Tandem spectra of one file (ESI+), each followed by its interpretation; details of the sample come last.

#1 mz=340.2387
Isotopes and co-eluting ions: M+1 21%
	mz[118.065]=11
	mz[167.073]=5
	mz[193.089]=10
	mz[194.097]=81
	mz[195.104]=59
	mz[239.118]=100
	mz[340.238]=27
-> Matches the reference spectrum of disopyramide. Formula C21H29N3O, ion [M+H]+, structure CC(C)N(CCC(C(N)=O)(c1ccccc1)c1ccccn1)C(C)C. Compound class: Pyridines and derivatives. tR 1.4 min. Energy setting: 57.
Assigned peaks: 340.238 = C21H30N3O+ (precursor); 239.118 = C15H15N2O+ (*CCC(C(N)=O)(c1ccccc1)c1ccccn1); 195.104 = C14H13N+•; 194.097 = C14H12N+ (loss of C7H18N2O); 193.089 = C14H11N+•; 118.065 = C8H8N+

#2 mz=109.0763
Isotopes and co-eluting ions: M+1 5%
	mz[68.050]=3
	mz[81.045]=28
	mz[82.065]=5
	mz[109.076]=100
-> Composition C6H9N2+; not identified further. Confidence 1.00. tR 1.4 min. Energy setting: 57.
Assigned peaks: 109.076 = C6H9N2+ (precursor); 82.065 = C5H8N+ (loss of HCN); 81.045 = C4H5N2+ (loss of C2H4); 68.050 = C4H6N+ (loss of C2H3N)

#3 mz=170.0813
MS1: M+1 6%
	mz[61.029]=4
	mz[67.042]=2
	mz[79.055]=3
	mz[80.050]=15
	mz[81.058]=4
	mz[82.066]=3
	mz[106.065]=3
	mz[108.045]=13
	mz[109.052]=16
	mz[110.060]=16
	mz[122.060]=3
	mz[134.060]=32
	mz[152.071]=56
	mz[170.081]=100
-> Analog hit: Ginkgotoxin | COCc1c(CO)cnc(C)c1O | [M+H]+ | delta -14.0157 | -CH2. Formula C8H11NO3, [M+H]+. Likely change: one CH2 fewer (demethylated form or lower homolog). The formula is firmer than the structure. tR 1.4 min. Energy setting: 57.
Assigned peaks: 170.081 = C8H12NO3+ (precursor); 152.071 = C8H10NO2+ (loss of H2O); 134.060 = C8H8NO+ (loss of 2 H2O); 110.060 = C6H8NO+ (loss of C2H4O2); 109.052 = C6H7NO+•; 106.065 = C7H8N+ (loss of CH2O2 + H2O); 82.066 = C5H8N+ (loss of C3H4O3); 80.050 = C5H6N+ (loss of C3H6O3); 79.055 = C6H7+ (loss of C2H5NO3)

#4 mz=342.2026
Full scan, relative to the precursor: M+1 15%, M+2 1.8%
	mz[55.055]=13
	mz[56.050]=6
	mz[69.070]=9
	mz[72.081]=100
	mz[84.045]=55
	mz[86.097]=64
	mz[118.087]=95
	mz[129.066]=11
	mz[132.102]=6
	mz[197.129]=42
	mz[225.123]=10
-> Composition C16H28N3O5+; not identified further. Class: Polypeptides. Confidence 1.00. tR 1.4 min. Energy setting: 57.
Assigned peaks: 197.129 = C10H17N2O2+ (loss of C6H11NO3); 132.102 = C6H14NO2+; 129.066 = C5H9N2O2+; 118.087 = C5H12NO2+; 86.097 = C5H12N+; 84.045 = C4H6NO+; 72.081 = C4H10N+; 69.070 = C5H9+; 56.050 = C3H6N+; 55.055 = C4H7+
Structure candidates, most likely first: 0.11 Glu-Ile-Val, CCC(C)C(NC(=O)C(N)CCC(=O)O)C(=O)NC(C(=O)O)C(C)C as [M+H-H2O]+; 0.09 CCC(C)C(NC(=O)C1CCC(=O)N1)C(=O)NC(C(=O)O)C(C)C as [M+H]+ (in silico); 0.80 not listed

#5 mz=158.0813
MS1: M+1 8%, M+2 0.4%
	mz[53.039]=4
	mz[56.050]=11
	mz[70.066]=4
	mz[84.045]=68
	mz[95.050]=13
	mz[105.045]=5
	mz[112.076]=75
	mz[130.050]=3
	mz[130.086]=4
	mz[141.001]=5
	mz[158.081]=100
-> Composition C7H12NO3+; not identified further. Confidence 1.00. tR 1.4 min. Energy setting: 57.
Assigned peaks: 158.081 = C7H12NO3+ (precursor); 130.086 = C6H12NO2+ (loss of CO); 130.050 = C5H8NO3+ (loss of C2H4); 112.076 = C6H10NO+ (loss of CH2O2); 95.050 = C6H7O+ (loss of CH5NO2); 84.045 = C4H6NO+ (loss of C3H6O2); 70.066 = C4H8N+ (loss of C3H4O3); 56.050 = C3H6N+ (loss of C4H6O3); 53.039 = C4H5+ (loss of C3H7NO3)

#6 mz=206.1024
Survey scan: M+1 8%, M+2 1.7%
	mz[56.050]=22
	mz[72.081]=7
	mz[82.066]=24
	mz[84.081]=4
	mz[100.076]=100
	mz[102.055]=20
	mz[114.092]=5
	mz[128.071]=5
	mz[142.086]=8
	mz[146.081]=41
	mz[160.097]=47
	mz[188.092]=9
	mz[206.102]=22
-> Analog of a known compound (CC(=O)OC(C)C(NC(C)C(O)O)C(=O)O); mass difference -30.0106, -CH2O. Likely C8H15NO5, observed as [M+H]+. The scaffold is a hypothesis. tR 1.3 min. Energy setting: 57.
Assigned peaks: 206.102 = C8H16NO5+ (precursor); 188.092 = C8H14NO4+ (loss of H2O); 160.097 = C7H14NO3+ (loss of CH2O2); 146.081 = C6H12NO3+ (loss of C2H4O2); 142.086 = C7H12NO2+ (loss of CH2O2 + H2O); 128.071 = C6H10NO2+ (loss of C2H6O3); 102.055 = C4H8NO2+ (loss of C4H8O3); 100.076 = C5H10NO+ (loss of C3H6O4); 84.081 = C5H10N+ (loss of C3H6O5); 82.066 = C5H8N+ (loss of C3H8O5); 56.050 = C3H6N+ (loss of C5H10O5)

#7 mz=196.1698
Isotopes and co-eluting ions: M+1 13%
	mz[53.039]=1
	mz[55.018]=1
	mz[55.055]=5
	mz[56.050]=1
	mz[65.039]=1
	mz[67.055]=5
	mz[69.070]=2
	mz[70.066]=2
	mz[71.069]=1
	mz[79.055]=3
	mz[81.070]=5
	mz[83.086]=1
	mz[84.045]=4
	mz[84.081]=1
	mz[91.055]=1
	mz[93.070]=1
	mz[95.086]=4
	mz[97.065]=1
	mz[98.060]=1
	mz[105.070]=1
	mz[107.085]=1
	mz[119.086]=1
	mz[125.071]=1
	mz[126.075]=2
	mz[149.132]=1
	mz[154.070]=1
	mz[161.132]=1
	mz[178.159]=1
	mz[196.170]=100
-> Likely formula C12H21NO ([M+H]+, ion C12H22NO+). Confidence 0.73. tR 1.4 min. Energy setting: 57.
Assigned peaks: 196.170 = C12H22NO+ (precursor); 178.159 = C12H20N+ (loss of H2O); 161.132 = C12H17+ (loss of H2O + NH3); 149.132 = C11H17+ (loss of CH5NO); 119.086 = C9H11+ (loss of C3H11NO); 107.085 = C8H11+ (loss of C4H11NO); 105.070 = C8H9+ (loss of C4H13NO); 98.060 = C5H8NO+ (loss of C7H14); 97.065 = C6H9O+ (loss of C6H13N); 95.086 = C7H11+ (loss of C5H11NO); 93.070 = C7H9+ (loss of C5H13NO); 91.055 = C7H7+ (loss of C5H15NO); 84.081 = C5H10N+ (loss of C7H12O); 84.045 = C4H6NO+ (loss of C8H16); 83.086 = C6H11+ (loss of C6H11NO); 81.070 = C6H9+ (loss of C6H13NO); 79.055 = C6H7+ (loss of C6H15NO); 70.066 = C4H8N+ (loss of C8H14O); 69.070 = C5H9+ (loss of C7H13NO); 67.055 = C5H7+ (loss of C7H15NO); 65.039 = C5H5+ (loss of C7H17NO); 56.050 = C3H6N+ (loss of C9H16O); 55.055 = C4H7+ (loss of C8H15NO); 55.018 = C3H3O+ (loss of C9H19N); 53.039 = C4H5+ (loss of C8H17NO)
Structure candidates for C12H21NO [M+H]+, most likely first: 0.16 5-[(E)-oct-1-enyl]pyrrolidin-2-one, CCCCCCC=CC1CCC(=O)N1; 0.84 not listed

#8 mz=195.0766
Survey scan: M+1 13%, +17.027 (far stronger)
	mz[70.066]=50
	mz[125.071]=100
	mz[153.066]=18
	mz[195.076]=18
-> Composition C9H11N2O3+; not identified further. Confidence 1.00. tR 1.4 min. Energy setting: 57.
Assigned peaks: 195.076 = C9H11N2O3+ (precursor); 153.066 = C7H9N2O2+ (loss of C2H2O); 125.071 = C6H9N2O+ (loss of C3H2O2); 70.066 = C4H8N+ (loss of C5H3NO3)

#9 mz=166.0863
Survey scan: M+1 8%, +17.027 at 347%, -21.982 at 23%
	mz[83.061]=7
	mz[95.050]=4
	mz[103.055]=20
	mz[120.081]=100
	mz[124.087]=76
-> [M+H]+ of C9H11NO2: Phenylalanine, NC(Cc1ccccc1)C(=O)O. Class: Carboxylic acids and derivatives. Confidence 0.92. tR 1.4 min. Energy setting: 57.
Assigned peaks: 120.081 = C8H10N+ phenylalanine immonium; 103.055 = C8H7+ (loss of CH5NO2); 95.050 = C6H7O+ (loss of C3H5NO)
Structure candidates for C9H11NO2 [M+H]+, most likely first: 0.92 Phenylalanine, NC(Cc1ccccc1)C(=O)O; 0.08 not listed

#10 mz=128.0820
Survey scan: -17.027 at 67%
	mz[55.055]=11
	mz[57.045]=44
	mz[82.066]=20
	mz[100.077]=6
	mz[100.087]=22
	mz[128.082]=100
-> Composition C5H10N3O+; not identified further. Confidence 1.00. tR 1.4 min. Energy setting: 57.
Assigned peaks: 128.082 = C5H10N3O+ (precursor); 100.087 = C4H10N3+ (loss of CO); 57.045 = C2H5N2+ (loss of C3H5NO); 55.055 = C4H7+ (loss of CH3N3O)
Structure candidates for C5H9N3O [M+H]+, most likely first: 0.08 2-imino-1,5-dimethylimidazolidin-4-one, CC1C(=O)NC(=N)N1C; 0.06 2-imino-1,3-dimethylimidazolidin-4-one, CN1CC(=O)N(C)C1=N; 0.05 5-methyl-2-methyliminoimidazolidin-4-one, CN=C1NC(=O)C(C)N1; 0.81 not listed

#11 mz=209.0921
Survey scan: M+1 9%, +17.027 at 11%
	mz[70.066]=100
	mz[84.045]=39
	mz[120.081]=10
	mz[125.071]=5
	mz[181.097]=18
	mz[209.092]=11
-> Composition C10H13N2O3+; not identified further. Class: Carboxylic acids and derivatives. Confidence 0.99. tR 1.4 min. Energy setting: 57.
Assigned peaks: 209.092 = C10H13N2O3+ (precursor); 181.097 = C9H13N2O2+ (loss of CO); 125.071 = C6H9N2O+ (loss of C4H4O2); 120.081 = C8H10N+ (loss of C2H3NO3); 84.045 = C4H6NO+ (loss of C6H7NO2); 70.066 = C4H8N+ (loss of C6H5NO3)

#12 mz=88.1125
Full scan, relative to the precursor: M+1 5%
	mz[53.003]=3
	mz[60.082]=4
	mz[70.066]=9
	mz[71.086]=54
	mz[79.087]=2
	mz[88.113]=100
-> Composition C5H14N+; not identified further. Class: Organonitrogen compounds. Confidence 0.93. tR 1.4 min. Energy setting: 57.
Assigned peaks: 88.113 = C5H14N+ (precursor); 71.086 = C5H11+ (loss of NH3); 60.082 = C3H10N+ (loss of C2H4)

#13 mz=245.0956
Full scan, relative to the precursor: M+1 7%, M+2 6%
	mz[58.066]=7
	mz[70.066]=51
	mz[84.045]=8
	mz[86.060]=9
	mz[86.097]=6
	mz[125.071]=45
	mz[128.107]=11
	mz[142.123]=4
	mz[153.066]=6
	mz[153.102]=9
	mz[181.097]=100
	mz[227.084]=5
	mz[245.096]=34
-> Likely formula C10H16N2O3S ([M+H]+, ion C10H17N2O3S+). Confidence 0.96. tR 1.4 min. Energy setting: 57.
Assigned peaks: 245.096 = C10H17N2O3S+ (precursor); 181.097 = C9H13N2O2+ (loss of CH4OS); 153.102 = C8H13N2O+ (loss of C2H4O2S); 153.066 = C7H9N2O2+ (loss of C3H8OS); 142.123 = C8H16NO+ (loss of C2HNO2S); 128.107 = C7H14NO+ (loss of C3H3NO2S); 125.071 = C6H9N2O+ (loss of C4H8O2S); 86.097 = C5H12N+ (loss of C5H5NO3S); 86.060 = C4H8NO+ (loss of C6H9NO2S); 84.045 = C4H6NO+ (loss of C6H11NO2S); 70.066 = C4H8N+ (loss of C6H9NO3S); 58.066 = C3H8N+ (loss of C7H9NO3S)
Structure candidates for C10H16N2O3S [M+H]+, most likely first: 0.49 Cyclo(L-Pro-OMet), C[S+]([O-])CCC1NC(=O)C2CCCN2C1=O; 0.51 not listed

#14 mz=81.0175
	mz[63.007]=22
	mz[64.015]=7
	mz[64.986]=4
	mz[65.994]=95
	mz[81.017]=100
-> No annotation. tR 1.4 min. Energy setting: 57.

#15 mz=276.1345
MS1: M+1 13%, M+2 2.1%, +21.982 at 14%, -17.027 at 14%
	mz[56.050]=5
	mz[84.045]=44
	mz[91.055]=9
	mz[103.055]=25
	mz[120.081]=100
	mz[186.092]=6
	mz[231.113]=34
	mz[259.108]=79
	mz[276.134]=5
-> Composition C14H18N3O3+; not identified further. Class: Carboxylic acids and derivatives. Confidence 1.00. tR 1.3 min. Energy setting: 57.
Assigned peaks: 276.134 = C14H18N3O3+ (precursor); 259.108 = C14H15N2O3+ (loss of NH3); 231.113 = C13H15N2O2+ (loss of CH3NO); 186.092 = C12H12NO+ (loss of C2H6N2O2); 120.081 = C8H10N+ (loss of C6H8N2O3); 103.055 = C8H7+ (loss of C6H11N3O3); 91.055 = C7H7+ (loss of C7H11N3O3); 84.045 = C4H6NO+ (loss of C10H12N2O2); 56.050 = C3H6N+
Structure candidates for C14H17N3O3 [M+H]+, most likely first: 0.30 Cyclo(S-Phe-S-Gln), NC(=O)CCC1NC(=O)C(Cc2ccccc2)NC1=O; 0.70 not listed

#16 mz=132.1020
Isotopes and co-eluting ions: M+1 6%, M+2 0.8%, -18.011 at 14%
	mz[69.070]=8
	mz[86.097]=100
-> Composition C6H14NO2+; not identified further. Class: Carboxylic acids and derivatives. Possibly formed in the source. Confidence 1.00. tR 1.4 min. Energy setting: 57.
Assigned peaks: 86.097 = C5H12N+ (loss of CH2O2); 69.070 = C5H9+ (loss of CH5NO2)

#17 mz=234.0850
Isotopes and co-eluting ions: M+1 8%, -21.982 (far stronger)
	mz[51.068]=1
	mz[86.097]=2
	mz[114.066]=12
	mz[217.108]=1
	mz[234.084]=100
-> Likely formula C9H13N3O3 ([M+Na]+, ion C9H13N3NaO3+). Class: Carboxylic acids and derivatives. This ion alone may not settle the call. Confidence 0.91. tR 1.4 min. Energy setting: 57.
Assigned peaks: 234.084 = C9H13N3NaO3+ (precursor); 114.066 = C4H8N3O+ (loss of C5H5NaO2); 86.097 = C5H12N+ (loss of C4HN2NaO3)

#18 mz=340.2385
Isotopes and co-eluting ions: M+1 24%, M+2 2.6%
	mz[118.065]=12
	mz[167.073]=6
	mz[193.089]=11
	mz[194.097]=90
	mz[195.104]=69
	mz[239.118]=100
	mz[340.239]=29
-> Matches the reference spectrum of disopyramide. Formula C21H29N3O, ion [M+H]+, structure CC(C)N(CCC(C(N)=O)(c1ccccc1)c1ccccn1)C(C)C. Compound class: Organoheterocyclic compounds > Pyridines and derivatives. tR 1.3 min. Energy setting: 57.
Assigned peaks: 340.239 = C21H30N3O+ (precursor); 239.118 = C15H15N2O+ (*CCC(C(N)=O)(c1ccccc1)c1ccccn1); 195.104 = C14H13N+•; 194.097 = C14H12N+ (loss of C7H18N2O); 193.089 = C14H11N+•; 118.065 = C8H8N+

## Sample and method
Instrument: Thermo Q Exactive HF hybrid Orbitrap
Material: bacterial growth medium
Medium: Brain Heart Infusion
Treatment: Disopyramidephosphate
Run type: medium control
Dose: 20 µM
Run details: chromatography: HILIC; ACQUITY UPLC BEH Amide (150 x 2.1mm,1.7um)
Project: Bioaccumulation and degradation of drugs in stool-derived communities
